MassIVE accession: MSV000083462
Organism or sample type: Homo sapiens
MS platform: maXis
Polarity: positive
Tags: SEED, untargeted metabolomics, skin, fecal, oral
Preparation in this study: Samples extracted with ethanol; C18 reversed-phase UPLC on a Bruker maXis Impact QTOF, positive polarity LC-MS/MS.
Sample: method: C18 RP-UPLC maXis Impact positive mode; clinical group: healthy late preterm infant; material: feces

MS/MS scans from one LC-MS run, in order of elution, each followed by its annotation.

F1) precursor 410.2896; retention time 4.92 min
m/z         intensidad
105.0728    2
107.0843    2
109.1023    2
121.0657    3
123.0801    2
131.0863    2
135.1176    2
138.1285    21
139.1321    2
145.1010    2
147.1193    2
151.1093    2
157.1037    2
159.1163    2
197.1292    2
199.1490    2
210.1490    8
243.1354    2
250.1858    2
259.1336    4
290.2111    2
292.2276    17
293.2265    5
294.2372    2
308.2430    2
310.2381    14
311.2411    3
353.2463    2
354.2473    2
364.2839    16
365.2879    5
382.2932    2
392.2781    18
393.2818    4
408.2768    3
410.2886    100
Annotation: Ion C23H40NO5+, likely [M+H]+ of C23H39NO5; structure open.

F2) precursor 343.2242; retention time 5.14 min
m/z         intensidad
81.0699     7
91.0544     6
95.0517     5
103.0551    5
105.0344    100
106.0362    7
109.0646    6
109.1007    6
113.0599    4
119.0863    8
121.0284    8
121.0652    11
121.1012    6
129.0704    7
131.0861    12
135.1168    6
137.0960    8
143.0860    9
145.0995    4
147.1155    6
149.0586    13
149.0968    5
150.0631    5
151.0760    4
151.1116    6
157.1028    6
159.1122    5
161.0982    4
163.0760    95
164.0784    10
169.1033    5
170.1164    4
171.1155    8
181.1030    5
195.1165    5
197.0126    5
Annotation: Ion formula C22H31O3+; adduct and structure open.

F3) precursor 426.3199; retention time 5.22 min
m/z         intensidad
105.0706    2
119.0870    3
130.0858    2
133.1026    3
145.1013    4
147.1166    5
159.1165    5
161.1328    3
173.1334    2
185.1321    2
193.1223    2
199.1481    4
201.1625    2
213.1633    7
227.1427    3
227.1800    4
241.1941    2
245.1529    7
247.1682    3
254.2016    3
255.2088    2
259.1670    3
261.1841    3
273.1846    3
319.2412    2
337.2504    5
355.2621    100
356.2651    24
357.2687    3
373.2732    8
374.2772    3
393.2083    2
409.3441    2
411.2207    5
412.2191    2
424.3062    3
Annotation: C24H40O5, [M+NH4]+: cholic acid or an isomer (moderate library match). CC(CCC(=O)O)C1CCC2C3C(O)CC4CC(O)CCC4(C)C3CC(O)C12C

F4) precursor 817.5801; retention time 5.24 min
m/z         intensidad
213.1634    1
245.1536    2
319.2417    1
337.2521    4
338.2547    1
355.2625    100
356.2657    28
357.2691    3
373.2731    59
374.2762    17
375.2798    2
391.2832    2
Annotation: Ion formula C48H81O10+; adduct and structure open.
Ranked candidates for C24H40O5 [2M+H]+: cholic acid, CC(CCC(=O)O)C1CCC2C3C(O)CC4CC(O)CCC4(C)C3CC(O)C12C: 0.30; something else: 0.70

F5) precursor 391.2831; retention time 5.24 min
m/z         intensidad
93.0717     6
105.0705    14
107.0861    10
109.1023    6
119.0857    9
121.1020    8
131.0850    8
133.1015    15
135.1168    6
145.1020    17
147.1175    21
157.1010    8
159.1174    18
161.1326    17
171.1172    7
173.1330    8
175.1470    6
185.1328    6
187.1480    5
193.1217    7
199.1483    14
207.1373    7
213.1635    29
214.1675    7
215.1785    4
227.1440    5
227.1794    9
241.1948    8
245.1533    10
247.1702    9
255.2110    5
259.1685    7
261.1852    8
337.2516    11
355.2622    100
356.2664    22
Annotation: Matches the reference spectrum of cholic acid. Formula C24H40O5, ion [M+H-H2O]+, structure CC(CCC(=O)O)C1CCC2C3C(O)CC4CC(O)CCC4(C)C3CC(O)C12C. Alternative with the same formula: Cygnocholic acid (CC(CCC(=O)O)C1CC(O)C2C3C(O)CC4CC(O)CCC4(C)C3CCC12C).

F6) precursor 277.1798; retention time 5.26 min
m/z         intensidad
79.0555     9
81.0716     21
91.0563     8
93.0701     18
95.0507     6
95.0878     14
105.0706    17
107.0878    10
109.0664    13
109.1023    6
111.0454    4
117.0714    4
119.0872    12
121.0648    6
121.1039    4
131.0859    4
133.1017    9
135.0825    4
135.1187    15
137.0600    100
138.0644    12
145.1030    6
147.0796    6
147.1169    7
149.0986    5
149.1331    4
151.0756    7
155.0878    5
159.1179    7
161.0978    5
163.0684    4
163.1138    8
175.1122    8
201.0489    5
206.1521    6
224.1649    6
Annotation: Ion formula C17H25O3+; adduct and structure open.

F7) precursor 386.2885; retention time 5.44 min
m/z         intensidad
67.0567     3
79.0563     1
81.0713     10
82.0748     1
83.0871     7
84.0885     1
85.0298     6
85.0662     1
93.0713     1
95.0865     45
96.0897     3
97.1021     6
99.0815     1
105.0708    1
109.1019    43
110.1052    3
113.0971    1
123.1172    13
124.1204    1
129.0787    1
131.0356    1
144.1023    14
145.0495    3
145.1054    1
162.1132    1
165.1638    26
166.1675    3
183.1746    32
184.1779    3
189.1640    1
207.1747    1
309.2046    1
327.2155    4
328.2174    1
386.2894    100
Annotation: Ion C21H40NO5+, likely [M+H]+ of C21H39NO5; structure open.

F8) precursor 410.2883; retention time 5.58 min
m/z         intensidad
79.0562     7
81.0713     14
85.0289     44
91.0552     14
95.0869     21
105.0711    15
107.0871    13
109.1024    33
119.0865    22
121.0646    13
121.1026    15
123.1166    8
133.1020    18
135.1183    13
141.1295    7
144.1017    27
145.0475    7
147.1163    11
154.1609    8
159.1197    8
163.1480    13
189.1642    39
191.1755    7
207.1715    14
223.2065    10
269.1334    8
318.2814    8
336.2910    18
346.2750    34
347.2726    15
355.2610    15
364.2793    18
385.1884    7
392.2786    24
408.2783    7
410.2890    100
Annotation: Level 3: CAR 16:3;O | C23H39NO5 | [M+H]+.

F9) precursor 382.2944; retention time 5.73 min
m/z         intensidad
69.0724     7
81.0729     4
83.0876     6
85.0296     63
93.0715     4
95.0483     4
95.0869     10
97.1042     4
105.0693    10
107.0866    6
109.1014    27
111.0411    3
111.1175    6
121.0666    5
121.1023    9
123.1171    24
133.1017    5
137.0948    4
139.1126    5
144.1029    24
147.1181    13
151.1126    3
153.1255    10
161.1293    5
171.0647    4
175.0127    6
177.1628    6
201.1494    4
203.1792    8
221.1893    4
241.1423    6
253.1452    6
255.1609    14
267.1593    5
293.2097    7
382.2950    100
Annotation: Ion formula C22H40NO4+; adduct and structure open.

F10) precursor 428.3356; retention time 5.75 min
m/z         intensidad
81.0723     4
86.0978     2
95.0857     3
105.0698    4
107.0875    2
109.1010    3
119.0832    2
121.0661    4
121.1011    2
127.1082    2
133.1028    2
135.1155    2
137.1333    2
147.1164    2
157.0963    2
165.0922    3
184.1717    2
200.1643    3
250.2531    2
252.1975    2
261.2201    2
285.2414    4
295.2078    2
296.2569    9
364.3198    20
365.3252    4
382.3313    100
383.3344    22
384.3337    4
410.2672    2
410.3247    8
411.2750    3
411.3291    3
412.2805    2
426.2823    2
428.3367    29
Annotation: Ion formula probably C24H46NO5+.
Ranked candidates for C24H45NO5 [M+H]+: CCC(C)C(NC(=O)CCCCCCCCCCCCCCCCC(=O)O)C(=O)O (in silico): 0.10; CC(C)CC(NC(=O)CCCCCCCCCCCCCCCCC(=O)O)C(=O)O (in silico): 0.04; something else: 0.86

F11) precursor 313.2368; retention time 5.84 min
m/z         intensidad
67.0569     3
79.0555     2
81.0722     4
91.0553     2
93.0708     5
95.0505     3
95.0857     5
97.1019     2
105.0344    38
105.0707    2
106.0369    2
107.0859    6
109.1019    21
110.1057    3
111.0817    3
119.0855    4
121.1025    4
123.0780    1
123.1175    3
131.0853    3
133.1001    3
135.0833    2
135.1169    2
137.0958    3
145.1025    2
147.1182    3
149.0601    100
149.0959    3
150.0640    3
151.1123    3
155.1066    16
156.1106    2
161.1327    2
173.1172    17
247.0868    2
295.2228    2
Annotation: Ion C18H33O4+, likely [M+H]+ of C18H32O4; structure open.

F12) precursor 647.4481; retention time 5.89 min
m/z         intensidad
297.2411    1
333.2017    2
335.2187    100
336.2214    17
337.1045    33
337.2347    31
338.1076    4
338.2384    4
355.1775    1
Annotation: Ion formula C36H64NaO8+; adduct and structure open.

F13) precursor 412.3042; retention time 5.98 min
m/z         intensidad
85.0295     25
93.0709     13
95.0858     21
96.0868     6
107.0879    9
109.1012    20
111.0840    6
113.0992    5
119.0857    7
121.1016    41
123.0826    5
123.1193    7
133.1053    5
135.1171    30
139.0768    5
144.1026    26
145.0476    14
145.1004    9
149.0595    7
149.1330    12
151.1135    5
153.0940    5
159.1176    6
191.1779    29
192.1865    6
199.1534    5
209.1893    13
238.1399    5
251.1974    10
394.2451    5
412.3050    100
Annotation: [M+H]+ of CAR 16:2;O, C23H41NO5 (rule-based lipid annotation). The places of the oxygens and of any double bond are not determined.

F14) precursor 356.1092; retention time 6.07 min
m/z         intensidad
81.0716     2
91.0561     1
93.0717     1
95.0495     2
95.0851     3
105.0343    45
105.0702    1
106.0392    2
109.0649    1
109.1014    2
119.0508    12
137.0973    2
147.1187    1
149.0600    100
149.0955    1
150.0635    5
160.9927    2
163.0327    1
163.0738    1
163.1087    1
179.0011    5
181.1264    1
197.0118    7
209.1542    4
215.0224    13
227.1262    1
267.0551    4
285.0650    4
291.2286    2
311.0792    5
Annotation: No confident match or formula.

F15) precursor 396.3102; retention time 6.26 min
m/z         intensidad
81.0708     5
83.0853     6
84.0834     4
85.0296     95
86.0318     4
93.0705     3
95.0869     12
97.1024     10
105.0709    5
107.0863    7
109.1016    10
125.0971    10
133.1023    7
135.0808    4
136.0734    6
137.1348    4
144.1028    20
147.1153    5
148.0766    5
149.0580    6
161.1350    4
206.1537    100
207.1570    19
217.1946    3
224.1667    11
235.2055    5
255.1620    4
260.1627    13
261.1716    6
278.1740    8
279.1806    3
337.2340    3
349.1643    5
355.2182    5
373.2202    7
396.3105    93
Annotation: Ion formula C23H42NO4+; adduct and structure open.

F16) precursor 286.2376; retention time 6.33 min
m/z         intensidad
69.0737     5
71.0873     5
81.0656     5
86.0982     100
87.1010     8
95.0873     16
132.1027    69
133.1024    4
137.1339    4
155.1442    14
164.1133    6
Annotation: C16H31NO3, seen as [M+H]+. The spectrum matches Leu-C10:0, CCCCCCCCCC(=O)NC(CC(C)C)C(=O)O (MSI level 2). No standard was run, so an isomer is possible.

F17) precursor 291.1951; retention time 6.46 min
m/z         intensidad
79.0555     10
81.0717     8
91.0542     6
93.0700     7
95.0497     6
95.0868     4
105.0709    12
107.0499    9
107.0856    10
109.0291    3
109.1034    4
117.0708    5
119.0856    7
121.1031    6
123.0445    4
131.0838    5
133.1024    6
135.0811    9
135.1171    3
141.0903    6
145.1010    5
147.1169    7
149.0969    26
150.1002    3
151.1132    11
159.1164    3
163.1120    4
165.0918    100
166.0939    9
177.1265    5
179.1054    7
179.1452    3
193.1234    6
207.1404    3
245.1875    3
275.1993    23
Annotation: Ion formula C18H27O3+; adduct and structure open.

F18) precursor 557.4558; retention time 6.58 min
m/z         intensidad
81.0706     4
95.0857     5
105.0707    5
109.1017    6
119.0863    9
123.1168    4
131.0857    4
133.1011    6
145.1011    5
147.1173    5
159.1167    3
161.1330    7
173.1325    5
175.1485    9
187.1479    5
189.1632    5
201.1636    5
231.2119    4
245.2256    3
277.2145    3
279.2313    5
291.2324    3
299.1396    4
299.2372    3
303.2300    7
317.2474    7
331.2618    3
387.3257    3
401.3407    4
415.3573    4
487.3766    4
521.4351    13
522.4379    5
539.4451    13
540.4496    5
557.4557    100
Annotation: Ion formula probably C36H61O4+.
